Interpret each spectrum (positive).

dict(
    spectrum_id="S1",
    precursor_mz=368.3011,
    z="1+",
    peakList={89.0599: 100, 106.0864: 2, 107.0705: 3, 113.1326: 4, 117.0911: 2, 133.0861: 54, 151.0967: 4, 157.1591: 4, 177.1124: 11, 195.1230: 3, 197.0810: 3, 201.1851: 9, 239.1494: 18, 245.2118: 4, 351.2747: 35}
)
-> C18H42NO6+; most likely C18H38O6 as [M+NH4]+. No structure assigned. Likely class: Organooxygen compounds. Estimated probability 0.96. Elutes at 9.6 min.
Annotated peaks: 89.0599 C4H9O2+; 113.1326 C8H17+; 151.0967 C6H15O4+; 177.1124 C8H17O4+ loss of C10H25NO2; 201.1851 C12H25O2+ loss of C6H17NO4; 239.1494 C10H23O6+ loss of C8H19N; 351.2747 C18H39O6+ loss of NH3
Candidates for C18H38O6 [M+NH4]+, with the chance of each: 3,6,9,12,15-Pentaoxatricosan-1-ol, CCCCCCCCOCCOCCOCCOCCOCCO, p=0.29; CCC(C)CCCCOCCOCCOCCOCCOCCO, p=0.11; not listed, p=0.60

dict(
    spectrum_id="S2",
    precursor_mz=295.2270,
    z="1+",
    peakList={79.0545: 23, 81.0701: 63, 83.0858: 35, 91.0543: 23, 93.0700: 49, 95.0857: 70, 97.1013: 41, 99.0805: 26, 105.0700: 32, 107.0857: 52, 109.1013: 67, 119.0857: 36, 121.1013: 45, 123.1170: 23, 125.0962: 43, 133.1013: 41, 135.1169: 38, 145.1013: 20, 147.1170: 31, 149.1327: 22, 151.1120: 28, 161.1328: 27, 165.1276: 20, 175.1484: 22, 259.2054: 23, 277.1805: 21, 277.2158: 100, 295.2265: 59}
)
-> The ion is C18H31O3+. Estimated probability 1.00. Elutes at 9.8 min.
Annotated peaks: 79.0545 C6H7+; 81.0701 C6H9+; 83.0858 C6H11+; 91.0543 C7H7+; 93.0700 C7H9+; 95.0857 C7H11+; 97.1013 C7H13+ loss of C11H18O3; 99.0805 C6H11O+ loss of C12H20O2; 105.0700 C8H9+ loss of C10H22O3; 107.0857 C8H11+ loss of C10H20O3; 109.1013 C8H13+ loss of C10H18O3; 119.0857 C9H11+ loss of C9H20O3; 121.1013 C9H13+ loss of C9H18O3; 123.1170 C9H15+ loss of C9H16O3; 125.0962 C8H13O+ loss of C10H18O2; 135.1169 C10H15+ loss of C8H16O3; 145.1013 C11H13+ loss of C7H18O3; 147.1170 C11H15+ loss of C7H16O3; 149.1327 C11H17+ loss of C7H14O3; 151.1120 C10H15O+ loss of C8H16O2; 161.1328 C12H17+ loss of C6H14O3; 165.1276 C11H17O+ loss of C7H14O2; 175.1484 C13H19+ loss of C5H12O3; 259.2054 C18H27O+ loss of 2 H2O; 277.2158 C18H29O2+ loss of H2O; 295.2265 C18H31O3+ (precursor)

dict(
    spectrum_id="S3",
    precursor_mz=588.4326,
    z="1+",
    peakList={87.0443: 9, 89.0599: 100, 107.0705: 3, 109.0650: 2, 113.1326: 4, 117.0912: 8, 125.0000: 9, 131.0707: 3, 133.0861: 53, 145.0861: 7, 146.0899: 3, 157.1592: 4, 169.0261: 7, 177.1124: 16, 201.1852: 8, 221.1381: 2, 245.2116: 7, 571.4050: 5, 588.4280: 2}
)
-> C28H62NO11+; most likely C28H58O11 as [M+NH4]+. No structure assigned. Likely class: Organooxygen compounds. Estimated probability 0.93. Elutes at 9.6 min.
Annotated peaks: 87.0443 C4H7O2+; 89.0599 C4H9O2+; 113.1326 C8H17+; 117.0912 C6H13O2+; 145.0861 C7H13O3+; 157.1592 C10H21O+; 177.1124 C8H17O4+; 201.1852 C12H25O2+; 245.2116 C14H29O3+; 571.4050 C28H59O11+ loss of NH3; 588.4280 C28H62NO11+ (precursor)
Candidates for C28H58O11 [M+NH4]+, with the chance of each: CCCCCCCCOCCOCCOCCOCCOCCOCCOCCOCCOCCOCCO, p=0.35; CCCCC(CC)COCCOCCOCCOCCOCCOCCOCCOCCOCCOCCO, p=0.07; not listed, p=0.58

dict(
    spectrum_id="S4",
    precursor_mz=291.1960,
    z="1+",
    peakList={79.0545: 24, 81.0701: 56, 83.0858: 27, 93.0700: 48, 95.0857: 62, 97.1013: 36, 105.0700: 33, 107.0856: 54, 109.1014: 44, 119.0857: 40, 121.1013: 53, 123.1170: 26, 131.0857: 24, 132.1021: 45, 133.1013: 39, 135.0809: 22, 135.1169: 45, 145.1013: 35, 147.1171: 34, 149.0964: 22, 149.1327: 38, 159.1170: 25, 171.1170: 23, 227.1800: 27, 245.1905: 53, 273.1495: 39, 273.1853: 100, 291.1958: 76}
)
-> The ion is C18H27O3+. Estimated probability 1.00. Elutes at 9.8 min.
Annotated peaks: 79.0545 C6H7+; 81.0701 C6H9+; 83.0858 C6H11+; 93.0700 C7H9+ loss of C11H18O3; 95.0857 C7H11+ loss of C11H16O3; 97.1013 C7H13+ loss of C11H14O3; 105.0700 C8H9+ loss of C10H18O3; 107.0856 C8H11+ loss of C10H16O3; 109.1014 C8H13+ loss of C10H14O3; 119.0857 C9H11+ loss of C9H16O3; 121.1013 C9H13+ loss of C9H14O3; 123.1170 C9H15+ loss of C9H12O3; 131.0857 C10H11+ loss of C8H16O3; 135.0809 C9H11O+ loss of C9H16O2; 135.1169 C10H15+ loss of C8H12O3; 145.1013 C11H13+ loss of C7H14O3; 147.1171 C11H15+ loss of C7H12O3; 149.0964 C10H13O+ loss of C8H14O2; 149.1327 C11H17+ loss of C7H10O3; 159.1170 C12H15+ loss of C6H12O3; 171.1170 C13H15+ loss of C5H12O3; 227.1800 C17H23+ loss of CH2O2 + H2O; 245.1905 C17H25O+ loss of CH2O2; 273.1853 C18H25O2+ loss of H2O; 291.1958 C18H27O3+ (precursor)

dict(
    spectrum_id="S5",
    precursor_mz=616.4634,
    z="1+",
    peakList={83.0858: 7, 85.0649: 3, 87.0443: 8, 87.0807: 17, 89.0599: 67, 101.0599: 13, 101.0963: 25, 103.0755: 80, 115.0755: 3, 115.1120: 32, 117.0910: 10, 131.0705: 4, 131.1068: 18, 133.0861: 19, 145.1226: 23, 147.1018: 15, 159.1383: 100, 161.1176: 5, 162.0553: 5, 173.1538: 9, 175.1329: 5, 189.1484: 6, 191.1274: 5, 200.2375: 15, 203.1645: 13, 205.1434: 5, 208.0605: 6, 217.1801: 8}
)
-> C30H66NO11+; most likely C30H62O11 as [M+NH4]+. No structure assigned. Likely class: Organooxygen compounds. Estimated probability 0.96. Elutes at 9.7 min.
Annotated peaks: 83.0858 C6H11+; 87.0443 C4H7O2+; 87.0807 C5H11O+; 89.0599 C4H9O2+; 101.0599 C5H9O2+; 101.0963 C6H13O+; 103.0755 C5H11O2+; 115.1120 C7H15O+; 117.0910 C6H13O2+; 131.0705 C6H11O3+; 131.1068 C7H15O2+; 145.1226 C8H17O2+; 147.1018 C7H15O3+; 159.1383 C9H19O2+; 161.1176 C8H17O3+; 162.0553 C9H8NO2+; 173.1538 C10H21O2+; 175.1329 C9H19O3+; 189.1484 C10H21O3+; 191.1274 C9H19O4+; 200.2375 C13H30N+; 203.1645 C11H23O3+; 205.1434 C10H21O4+; 208.0605 C10H10NO4+; 217.1801 C12H25O3+

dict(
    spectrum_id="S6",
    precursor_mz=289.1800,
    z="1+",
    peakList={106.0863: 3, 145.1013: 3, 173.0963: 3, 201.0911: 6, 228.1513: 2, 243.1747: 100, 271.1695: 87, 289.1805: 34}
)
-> C18H25O3+; most likely C18H24O3 as [M+H]+. No structure assigned. Estimated probability 0.97. Elutes at 9.9 min.
Annotated peaks: 201.0911 C13H13O2+ loss of C5H12O; 243.1747 C17H23O+ loss of CH2O2; 271.1695 C18H23O2+ loss of H2O; 289.1805 C18H25O3+ (precursor)

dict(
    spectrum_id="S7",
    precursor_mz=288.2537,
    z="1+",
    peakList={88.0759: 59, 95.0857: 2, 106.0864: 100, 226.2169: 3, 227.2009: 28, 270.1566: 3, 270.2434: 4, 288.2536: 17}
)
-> [M+H]+ of Lauryl diethanolamide (C16H33NO3); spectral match. CCCCCCCCCCCC(=O)N(CCO)CCO The spectrum does not place double bonds or branches. Class: Lipids and lipid-like molecules > Fatty Acyls. Elutes at 9.8 min.
Annotated peaks: 88.0759 C4H10NO+; 95.0857 C7H11+ loss of C9H23NO3; 106.0864 C4H12NO2+ loss of C12H22O; 227.2009 C14H27O2+ loss of C2H7NO; 270.2434 C16H32NO2+ loss of H2O; 288.2536 C16H34NO3+ (precursor)

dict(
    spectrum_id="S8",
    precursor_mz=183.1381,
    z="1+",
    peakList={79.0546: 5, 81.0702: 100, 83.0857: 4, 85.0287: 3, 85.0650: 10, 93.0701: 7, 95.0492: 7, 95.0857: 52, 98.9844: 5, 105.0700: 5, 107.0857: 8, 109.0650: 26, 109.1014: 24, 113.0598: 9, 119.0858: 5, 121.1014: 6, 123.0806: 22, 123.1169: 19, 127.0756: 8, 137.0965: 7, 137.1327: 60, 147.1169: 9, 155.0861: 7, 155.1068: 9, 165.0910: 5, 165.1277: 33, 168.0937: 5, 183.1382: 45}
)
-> The ion is C11H19O2+. Estimated probability 1.00. Elutes at 9.5 min.
Annotated peaks: 79.0546 C6H7+ loss of C5H12O2; 81.0702 C6H9+ loss of C5H10O2; 83.0857 C6H11+ loss of C5H8O2; 85.0650 C5H9O+ loss of C6H10O; 93.0701 C7H9+ loss of C4H10O2; 95.0492 C6H7O+ loss of C5H12O; 95.0857 C7H11+ loss of C4H8O2; 105.0700 C8H9+ loss of C3H10O2; 107.0857 C8H11+ loss of C3H8O2; 109.0650 C7H9O+ loss of C4H10O; 109.1014 C8H13+ loss of C3H6O2; 113.0598 C6H9O2+ loss of C5H10; 119.0858 C9H11+ loss of C2H8O2; 121.1014 C9H13+ loss of C2H6O2; 123.0806 C8H11O+ loss of C3H8O; 123.1169 C9H15+ loss of C2H4O2; 127.0756 C7H11O2+ loss of C4H8; 137.0965 C9H13O+ loss of C2H6O; 137.1327 C10H17+ loss of CH2O2; 147.1169 C11H15+ loss of 2 H2O; 155.1068 C9H15O2+ loss of C2H4; 165.1277 C11H17O+ loss of H2O; 183.1382 C11H19O2+ (precursor)

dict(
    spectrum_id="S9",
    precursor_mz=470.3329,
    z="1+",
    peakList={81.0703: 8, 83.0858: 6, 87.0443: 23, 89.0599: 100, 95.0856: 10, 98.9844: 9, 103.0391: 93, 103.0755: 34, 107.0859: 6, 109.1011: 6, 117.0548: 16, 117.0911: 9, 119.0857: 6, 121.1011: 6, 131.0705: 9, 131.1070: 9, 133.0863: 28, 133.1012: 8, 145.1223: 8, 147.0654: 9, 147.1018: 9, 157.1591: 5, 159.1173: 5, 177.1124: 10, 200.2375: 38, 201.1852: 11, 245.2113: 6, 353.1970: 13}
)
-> The ion is C22H48NO9+. Estimated probability 1.00. Elutes at 9.7 min.
Annotated peaks: 81.0703 C6H9+; 83.0858 C6H11+; 87.0443 C4H7O2+; 89.0599 C4H9O2+; 95.0856 C7H11+; 103.0391 C4H7O3+; 103.0755 C5H11O2+; 107.0859 C8H11+; 109.1011 C8H13+; 117.0548 C5H9O3+; 117.0911 C6H13O2+; 119.0857 C9H11+; 121.1011 C9H13+; 131.0705 C6H11O3+; 131.1070 C7H15O2+; 145.1223 C8H17O2+; 147.0654 C6H11O4+; 147.1018 C7H15O3+; 157.1591 C10H21O+; 159.1173 C12H15+; 177.1124 C8H17O4+; 200.2375 C13H30N+; 201.1852 C12H25O2+; 245.2113 C14H29O3+

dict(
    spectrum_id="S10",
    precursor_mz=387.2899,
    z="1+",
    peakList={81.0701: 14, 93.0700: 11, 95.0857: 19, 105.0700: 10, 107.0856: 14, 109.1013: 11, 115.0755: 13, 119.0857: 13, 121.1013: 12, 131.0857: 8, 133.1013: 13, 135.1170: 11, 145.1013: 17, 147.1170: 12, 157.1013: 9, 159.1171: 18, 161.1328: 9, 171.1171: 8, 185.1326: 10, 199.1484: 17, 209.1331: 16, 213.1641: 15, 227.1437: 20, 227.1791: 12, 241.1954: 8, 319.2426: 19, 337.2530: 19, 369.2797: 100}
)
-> The ion is C25H39O3+. Likely class: Steroids and steroid derivatives. Estimated probability 1.00. Elutes at 9.9 min.
Annotated peaks: 81.0701 C6H9+; 93.0700 C7H9+; 95.0857 C7H11+; 105.0700 C8H9+; 107.0856 C8H11+; 109.1013 C8H13+; 115.0755 C6H11O2+; 119.0857 C9H11+; 121.1013 C9H13+; 131.0857 C10H11+; 135.1170 C10H15+; 145.1013 C11H13+; 147.1170 C11H15+; 157.1013 C12H13+; 159.1171 C12H15+; 161.1328 C12H17+; 171.1171 C13H15+; 185.1326 C14H17+; 199.1484 C15H19+ loss of C10H20O3; 209.1331 C16H17+ loss of C9H22O3; 213.1641 C16H21+ loss of C9H18O3; 227.1437 C16H19O+ loss of C9H20O2; 227.1791 C17H23+ loss of C8H16O3; 241.1954 C18H25+ loss of C7H14O3; 319.2426 C24H31+ loss of CH8O3; 337.2530 C24H33O+ loss of CH6O2; 369.2797 C25H37O2+ loss of H2O

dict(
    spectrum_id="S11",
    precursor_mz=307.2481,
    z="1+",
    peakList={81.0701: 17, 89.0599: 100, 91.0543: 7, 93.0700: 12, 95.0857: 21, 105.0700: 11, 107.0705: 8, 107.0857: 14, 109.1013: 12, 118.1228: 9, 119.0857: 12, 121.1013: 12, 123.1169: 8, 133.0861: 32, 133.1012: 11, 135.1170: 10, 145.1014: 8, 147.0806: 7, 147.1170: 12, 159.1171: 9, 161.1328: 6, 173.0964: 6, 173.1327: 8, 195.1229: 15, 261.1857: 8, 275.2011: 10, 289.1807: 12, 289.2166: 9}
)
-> C16H35O5+; most likely C16H34O5 as [M+H]+. No structure assigned. Estimated probability 0.97. Elutes at 9.6 min.
Annotated peaks: 81.0701 C6H9+; 89.0599 C4H9O2+; 91.0543 C7H7+; 93.0700 C7H9+; 95.0857 C7H11+; 105.0700 C8H9+; 107.0705 C4H11O3+; 107.0857 C8H11+; 109.1013 C8H13+ loss of C8H22O5; 119.0857 C9H11+ loss of C7H24O5; 121.1013 C9H13+ loss of C7H22O5; 123.1169 C9H15+ loss of C7H20O5; 135.1170 C10H15+ loss of C6H20O5; 145.1014 C11H13+ loss of C5H22O5; 147.1170 C11H15+ loss of C5H20O5; 159.1171 C12H15+ loss of C4H20O5; 161.1328 C12H17+ loss of C4H18O5; 195.1229 C8H19O5+ loss of C8H16

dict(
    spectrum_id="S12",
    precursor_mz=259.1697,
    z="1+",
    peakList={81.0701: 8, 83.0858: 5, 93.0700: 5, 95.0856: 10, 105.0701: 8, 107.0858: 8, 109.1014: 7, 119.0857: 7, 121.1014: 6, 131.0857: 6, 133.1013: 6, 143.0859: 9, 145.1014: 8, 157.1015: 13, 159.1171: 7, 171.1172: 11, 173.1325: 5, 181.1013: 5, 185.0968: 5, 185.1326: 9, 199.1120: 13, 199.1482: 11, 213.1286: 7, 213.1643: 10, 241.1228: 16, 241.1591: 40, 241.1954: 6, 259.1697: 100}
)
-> The ion is C17H23O2+. Estimated probability 0.99. Elutes at 9.7 min.
Annotated peaks: 81.0701 C6H9+ loss of C11H14O2; 83.0858 C6H11+ loss of C11H12O2; 93.0700 C7H9+ loss of C10H14O2; 95.0856 C7H11+ loss of C10H12O2; 105.0701 C8H9+ loss of C9H14O2; 107.0858 C8H11+ loss of C9H12O2; 109.1014 C8H13+ loss of C9H10O2; 119.0857 C9H11+ loss of C8H12O2; 121.1014 C9H13+ loss of C8H10O2; 131.0857 C10H11+ loss of C7H12O2; 143.0859 C11H11+ loss of C6H12O2; 145.1014 C11H13+ loss of C6H10O2; 157.1015 C12H13+ loss of C5H10O2; 159.1171 C12H15+ loss of C5H8O2; 171.1172 C13H15+ loss of C4H8O2; 173.1325 C13H17+ loss of C4H6O2; 181.1013 C14H13+ loss of C3H10O2; 185.0968 C13H13O+ loss of C4H10O; 185.1326 C14H17+ loss of C3H6O2; 199.1120 C14H15O+ loss of C3H8O; 199.1482 C15H19+ loss of C2H4O2; 213.1286 C15H17O+ loss of C2H6O; 213.1643 C16H21+ loss of CH2O2; 241.1591 C17H21O+ loss of H2O; 259.1697 C17H23O2+ (precursor)

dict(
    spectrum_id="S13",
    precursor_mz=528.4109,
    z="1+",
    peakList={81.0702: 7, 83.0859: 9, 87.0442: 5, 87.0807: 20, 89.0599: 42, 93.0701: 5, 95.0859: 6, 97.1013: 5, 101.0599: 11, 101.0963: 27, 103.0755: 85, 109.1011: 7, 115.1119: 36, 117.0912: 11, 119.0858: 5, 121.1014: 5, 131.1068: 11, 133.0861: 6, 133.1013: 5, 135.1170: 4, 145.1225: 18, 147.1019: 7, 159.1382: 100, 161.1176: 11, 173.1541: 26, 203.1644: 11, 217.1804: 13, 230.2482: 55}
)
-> The ion is C26H58NO9+. Likely class: Organooxygen compounds. Estimated probability 0.94. Elutes at 9.8 min.
Annotated peaks: 81.0702 C6H9+; 83.0859 C6H11+; 87.0442 C4H7O2+; 87.0807 C5H11O+; 89.0599 C4H9O2+; 93.0701 C7H9+; 95.0859 C7H11+; 97.1013 C7H13+; 101.0599 C5H9O2+; 101.0963 C6H13O+; 103.0755 C5H11O2+; 109.1011 C8H13+; 115.1119 C7H15O+; 117.0912 C6H13O2+; 119.0858 C9H11+; 121.1014 C9H13+; 131.1068 C7H15O2+; 135.1170 C10H15+; 145.1225 C8H17O2+; 147.1019 C7H15O3+; 159.1382 C9H19O2+; 161.1176 C8H17O3+; 173.1541 C10H21O2+; 203.1644 C11H23O3+; 217.1804 C12H25O3+; 230.2482 C14H32NO+

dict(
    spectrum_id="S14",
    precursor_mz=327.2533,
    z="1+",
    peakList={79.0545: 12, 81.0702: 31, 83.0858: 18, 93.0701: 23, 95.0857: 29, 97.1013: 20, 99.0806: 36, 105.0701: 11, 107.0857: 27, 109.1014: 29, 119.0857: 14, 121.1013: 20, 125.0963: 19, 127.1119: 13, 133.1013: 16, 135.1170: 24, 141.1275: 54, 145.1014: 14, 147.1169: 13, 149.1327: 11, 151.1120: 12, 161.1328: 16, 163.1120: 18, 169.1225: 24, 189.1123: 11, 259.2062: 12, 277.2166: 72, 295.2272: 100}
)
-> C19H35O4+; most likely C19H34O4 as [M+H]+. No structure assigned. Likely class: Fatty Acyls. Estimated probability 0.96. Elutes at 9.7 min.
Annotated peaks: 79.0545 C6H7+; 81.0702 C6H9+; 83.0858 C6H11+; 93.0701 C7H9+; 95.0857 C7H11+; 97.1013 C7H13+; 99.0806 C6H11O+; 105.0701 C8H9+; 107.0857 C8H11+; 109.1014 C8H13+; 119.0857 C9H11+; 121.1013 C9H13+; 125.0963 C8H13O+; 127.1119 C8H15O+; 135.1170 C10H15+ loss of C9H20O4; 141.1275 C9H17O+ loss of C10H18O3; 145.1014 C11H13+ loss of C8H22O4; 147.1169 C11H15+ loss of C8H20O4; 149.1327 C11H17+ loss of C8H18O4; 151.1120 C10H15O+ loss of C9H20O3; 161.1328 C12H17+ loss of C7H18O4; 163.1120 C11H15O+ loss of C8H20O3; 169.1225 C10H17O2+ loss of C9H18O2; 189.1123 C9H17O4+ loss of C10H18; 259.2062 C18H27O+ loss of CH8O3; 277.2166 C18H29O2+ loss of CH6O2; 295.2272 C18H31O3+ loss of CH4O
Candidates for C19H34O4 [M+H]+, with the chance of each: CCCCCC(=O)CCCC(=O)CCCCCCCC(=O)OC (in silico), p=0.12; not listed, p=0.88

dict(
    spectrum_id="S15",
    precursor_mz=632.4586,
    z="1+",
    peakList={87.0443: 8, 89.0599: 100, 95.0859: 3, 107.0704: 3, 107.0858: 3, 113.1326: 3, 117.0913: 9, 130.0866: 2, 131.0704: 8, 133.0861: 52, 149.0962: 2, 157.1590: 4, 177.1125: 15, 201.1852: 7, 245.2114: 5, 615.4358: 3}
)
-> C30H66NO12+; most likely C30H62O12 as [M+NH4]+. No structure assigned. Likely class: Organooxygen compounds. Estimated probability 0.75. Elutes at 9.6 min.
Annotated peaks: 87.0443 C4H7O2+; 89.0599 C4H9O2+; 117.0913 C6H13O2+; 131.0704 C6H11O3+; 157.1590 C10H21O+; 177.1125 C8H17O4+; 201.1852 C12H25O2+; 245.2114 C14H29O3+
Candidates for C30H62O12 [M+NH4]+, with the chance of each: CCCCCCCCOCCOCCOCCOCCOCCOCCOCCOCCOCCOCCOCCO, p=0.37; not listed, p=0.63

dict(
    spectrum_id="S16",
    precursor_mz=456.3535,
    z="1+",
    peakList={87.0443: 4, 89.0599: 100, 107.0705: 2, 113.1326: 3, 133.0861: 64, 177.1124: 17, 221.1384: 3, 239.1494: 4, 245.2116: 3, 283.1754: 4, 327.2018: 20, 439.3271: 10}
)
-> C22H50NO8+; most likely C22H46O8 as [M+NH4]+. No structure assigned. Likely class: Organooxygen compounds. Estimated probability 0.98. Elutes at 9.6 min.
Annotated peaks: 89.0599 C4H9O2+; 177.1124 C8H17O4+; 327.2018 C14H31O8+ loss of C8H19N; 439.3271 C22H47O8+ loss of NH3
Candidates for C22H46O8 [M+NH4]+, with the chance of each: CCCCCCCCOCCOCCOCCOCCOCCOCCOCCO, p=0.47; CCCCC(CC)COCCOCCOCCOCCOCCOCCOCCO, p=0.09; not listed, p=0.44

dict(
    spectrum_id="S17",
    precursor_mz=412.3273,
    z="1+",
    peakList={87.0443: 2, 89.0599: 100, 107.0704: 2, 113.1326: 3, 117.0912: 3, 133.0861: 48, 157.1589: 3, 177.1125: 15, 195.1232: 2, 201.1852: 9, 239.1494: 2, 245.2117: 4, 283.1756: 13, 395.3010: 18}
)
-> C20H46NO7+; most likely C20H42O7 as [M+NH4]+. No structure assigned. Likely class: Organooxygen compounds. Estimated probability 0.99. Elutes at 9.6 min.
Annotated peaks: 89.0599 C4H9O2+; 177.1125 C8H17O4+; 201.1852 C12H25O2+; 283.1756 C12H27O7+ loss of C8H19N; 395.3010 C20H43O7+ loss of NH3
Candidates for C20H42O7 [M+NH4]+, with the chance of each: CCCCCCCCOCCOCCOCCOCCOCCOCCO, p=0.38; CCCCC(CC)COCCOCCOCCOCCOCCOCCO, p=0.04; not listed, p=0.58

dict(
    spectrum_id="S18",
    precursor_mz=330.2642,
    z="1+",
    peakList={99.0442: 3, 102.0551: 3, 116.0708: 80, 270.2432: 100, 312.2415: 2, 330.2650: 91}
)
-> The ion is C18H36NO4+. Likely class: Carboxylic acids and derivatives. Estimated probability 1.00. Elutes at 9.6 min.
Annotated peaks: 116.0708 C5H10NO2+; 270.2432 C16H32NO2+ loss of C2H4O2; 330.2650 C18H36NO4+ (precursor)
Candidates for C18H35NO4 [M+H]+, with the chance of each: 3-[2-carboxyethyl(dodecyl)amino]propanoic acid, CCCCCCCCCCCCN(CCC(=O)O)CCC(=O)O, p=0.07; CCCCCCCCCCCCNC(C(=O)O)C(C)OC(C)=O, p=0.05; not listed, p=0.88

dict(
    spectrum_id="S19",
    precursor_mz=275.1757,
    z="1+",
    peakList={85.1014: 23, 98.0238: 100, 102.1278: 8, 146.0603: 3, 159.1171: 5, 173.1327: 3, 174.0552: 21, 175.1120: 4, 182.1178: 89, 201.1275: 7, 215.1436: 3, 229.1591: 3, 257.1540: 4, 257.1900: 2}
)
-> C16H23N2O2+; most likely C16H22N2O2 as [M+H]+. No structure assigned. Likely class: Benzene and substituted derivatives. Estimated probability 0.96. Elutes at 9.7 min.
Annotated peaks: 85.1014 C6H13+ loss of C10H10N2O2; 98.0238 C4H4NO2+ loss of C12H19N; 102.1278 C6H16N+ loss of C10H7NO2; 159.1171 C12H15+ loss of C4H8N2O2; 174.0552 C10H8NO2+ loss of C6H15N; 182.1178 C10H16NO2+ loss of C6H7N; 201.1275 C14H17O+ loss of C2H6N2O

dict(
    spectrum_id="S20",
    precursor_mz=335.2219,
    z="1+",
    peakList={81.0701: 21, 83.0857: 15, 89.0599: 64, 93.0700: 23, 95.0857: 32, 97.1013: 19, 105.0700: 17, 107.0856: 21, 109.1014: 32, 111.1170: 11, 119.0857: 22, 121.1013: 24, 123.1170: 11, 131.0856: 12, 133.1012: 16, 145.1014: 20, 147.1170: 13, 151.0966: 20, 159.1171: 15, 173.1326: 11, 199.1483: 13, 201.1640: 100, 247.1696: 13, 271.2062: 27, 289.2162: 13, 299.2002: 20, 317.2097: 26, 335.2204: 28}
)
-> C20H31O4+; most likely C20H30O4 as [M+H]+. No structure assigned. Estimated probability 0.92. Elutes at 9.5 min.
Annotated peaks: 81.0701 C6H9+; 83.0857 C6H11+; 93.0700 C7H9+; 95.0857 C7H11+; 97.1013 C7H13+; 105.0700 C8H9+; 107.0856 C8H11+; 109.1014 C8H13+; 111.1170 C8H15+; 119.0857 C9H11+; 121.1013 C9H13+; 123.1170 C9H15+; 131.0856 C10H11+; 145.1014 C11H13+ loss of C9H18O4; 147.1170 C11H15+ loss of C9H16O4; 151.0966 C6H15O4+ loss of C14H16; 159.1171 C12H15+ loss of C8H16O4; 173.1326 C13H17+ loss of C7H14O4; 199.1483 C15H19+ loss of C5H12O4; 201.1640 C15H21+ loss of C5H10O4; 247.1696 C16H23O2+ loss of C4H8O2; 271.2062 C19H27O+ loss of CH2O2 + H2O; 289.2162 C19H29O2+ loss of CH2O2; 299.2002 C20H27O2+ loss of 2 H2O; 335.2204 C20H31O4+ (precursor)
Candidates for C20H30O4 [M+H]+, with the chance of each: CC(C)C1(O)C=C2C(=O)CC3C(C)(C(=O)O)CCCC3(C)C2CC1, p=0.08; CC1(C(=O)O)CCCC2(C)C3CC4OC(C)(C)C4(O)C=C3CCC12, p=0.04; not listed, p=0.88

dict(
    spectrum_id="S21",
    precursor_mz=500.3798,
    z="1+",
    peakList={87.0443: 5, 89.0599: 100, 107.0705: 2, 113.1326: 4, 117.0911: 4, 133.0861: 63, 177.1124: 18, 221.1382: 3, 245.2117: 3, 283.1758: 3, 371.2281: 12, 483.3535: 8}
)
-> C24H54NO9+; most likely C24H50O9 as [M+NH4]+. No structure assigned. Likely class: Organooxygen compounds. Estimated probability 1.00. Elutes at 9.6 min.
Annotated peaks: 87.0443 C4H7O2+; 89.0599 C4H9O2+; 117.0911 C6H13O2+; 177.1124 C8H17O4+; 371.2281 C16H35O9+ loss of C8H19N; 483.3535 C24H51O9+ loss of NH3
Candidates for C24H50O9 [M+NH4]+, with the chance of each: CCCCCCCCOCCOCCOCCOCCOCCOCCOCCOCCO, p=0.47; CCCCC(CC)COCCOCCOCCOCCOCCOCCOCCOCCO, p=0.05; not listed, p=0.48

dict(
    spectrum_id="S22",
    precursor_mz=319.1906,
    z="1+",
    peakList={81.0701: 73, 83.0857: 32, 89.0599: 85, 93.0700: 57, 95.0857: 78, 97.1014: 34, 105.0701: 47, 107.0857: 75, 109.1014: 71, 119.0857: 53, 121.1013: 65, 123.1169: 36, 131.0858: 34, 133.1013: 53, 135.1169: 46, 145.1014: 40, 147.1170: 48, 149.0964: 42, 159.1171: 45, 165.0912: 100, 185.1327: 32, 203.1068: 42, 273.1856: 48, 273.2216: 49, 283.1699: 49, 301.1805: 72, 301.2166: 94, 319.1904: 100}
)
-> The ion is C19H27O4+. Estimated probability 1.00. Elutes at 9.8 min.
Annotated peaks: 81.0701 C6H9+; 83.0857 C6H11+; 93.0700 C7H9+; 95.0857 C7H11+; 97.1014 C7H13+; 105.0701 C8H9+; 107.0857 C8H11+; 109.1014 C8H13+; 119.0857 C9H11+; 121.1013 C9H13+ loss of C10H14O4; 123.1169 C9H15+ loss of C10H12O4; 131.0858 C10H11+ loss of C9H16O4; 135.1169 C10H15+ loss of C9H12O4; 145.1014 C11H13+ loss of C8H14O4; 147.1170 C11H15+ loss of C8H12O4; 149.0964 C10H13O+ loss of C9H14O3; 159.1171 C12H15+ loss of C7H12O4; 165.0912 C10H13O2+ loss of C9H14O2; 185.1327 C14H17+ loss of C5H10O4; 203.1068 C13H15O2+ loss of C6H12O2; 273.1856 C18H25O2+ loss of CH2O2; 283.1699 C19H23O2+ loss of 2 H2O; 301.1805 C19H25O3+ loss of H2O; 319.1904 C19H27O4+ (precursor)

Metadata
Source given for the study: environmental samples
MS platform: Q Exactive
Material: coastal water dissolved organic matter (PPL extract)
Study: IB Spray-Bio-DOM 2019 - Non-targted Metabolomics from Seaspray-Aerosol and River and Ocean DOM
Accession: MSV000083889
